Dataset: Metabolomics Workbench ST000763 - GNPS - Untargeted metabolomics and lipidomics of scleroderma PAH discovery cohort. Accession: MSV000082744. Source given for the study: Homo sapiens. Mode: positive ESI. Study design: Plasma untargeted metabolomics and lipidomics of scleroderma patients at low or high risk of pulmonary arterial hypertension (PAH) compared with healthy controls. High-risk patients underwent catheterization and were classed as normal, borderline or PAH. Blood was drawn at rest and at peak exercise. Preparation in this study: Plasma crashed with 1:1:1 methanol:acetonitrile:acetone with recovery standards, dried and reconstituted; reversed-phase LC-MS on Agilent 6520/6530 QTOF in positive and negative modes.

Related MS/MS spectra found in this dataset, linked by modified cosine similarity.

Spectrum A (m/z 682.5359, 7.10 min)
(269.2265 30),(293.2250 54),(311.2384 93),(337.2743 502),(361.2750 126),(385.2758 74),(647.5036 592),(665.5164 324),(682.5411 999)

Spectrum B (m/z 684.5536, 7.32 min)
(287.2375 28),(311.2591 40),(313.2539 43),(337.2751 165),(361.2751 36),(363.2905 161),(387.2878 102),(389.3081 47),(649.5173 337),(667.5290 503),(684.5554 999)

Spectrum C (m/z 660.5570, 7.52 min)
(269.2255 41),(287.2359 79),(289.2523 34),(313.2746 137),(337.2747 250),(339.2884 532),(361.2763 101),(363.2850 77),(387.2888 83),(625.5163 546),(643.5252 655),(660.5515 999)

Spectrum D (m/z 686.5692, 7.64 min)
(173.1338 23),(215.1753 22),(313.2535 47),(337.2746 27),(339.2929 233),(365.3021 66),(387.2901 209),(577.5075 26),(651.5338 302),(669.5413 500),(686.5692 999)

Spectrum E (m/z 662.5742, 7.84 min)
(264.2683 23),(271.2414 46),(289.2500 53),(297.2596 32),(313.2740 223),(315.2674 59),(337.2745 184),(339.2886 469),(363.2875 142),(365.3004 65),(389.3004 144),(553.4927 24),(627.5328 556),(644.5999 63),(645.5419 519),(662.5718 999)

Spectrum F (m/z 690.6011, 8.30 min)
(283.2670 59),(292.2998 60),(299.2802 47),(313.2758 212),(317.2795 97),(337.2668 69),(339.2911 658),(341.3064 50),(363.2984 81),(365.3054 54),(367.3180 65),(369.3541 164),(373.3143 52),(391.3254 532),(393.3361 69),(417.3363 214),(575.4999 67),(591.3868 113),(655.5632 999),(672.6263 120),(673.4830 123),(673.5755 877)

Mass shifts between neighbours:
E vs C: delta m/z 2.0172, +H2
B vs C: delta m/z 23.9966, +C2
F vs C: delta m/z 30.0441, +C2H6
D vs B: delta m/z 2.0156, +H2
B vs A: delta m/z 2.0176, +H2

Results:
C: [M+NH4]+ of DG 38:5, C41H70O5 (rule-based lipid annotation).
E: Lipid: DG 38:4 (C41H72O5, [M+NH4]+).
B: Fragments are those of a diacylglycerol. Mass fits DG 40:7, C43H70O5, as [M+NH4]+.
F: [M+NH4]+ of DG 40:4, C43H76O5 (rule-based lipid annotation).
D: The ion is C43H76NO5+.
A: Best ion formula, uncertain: C43H72NO5+.
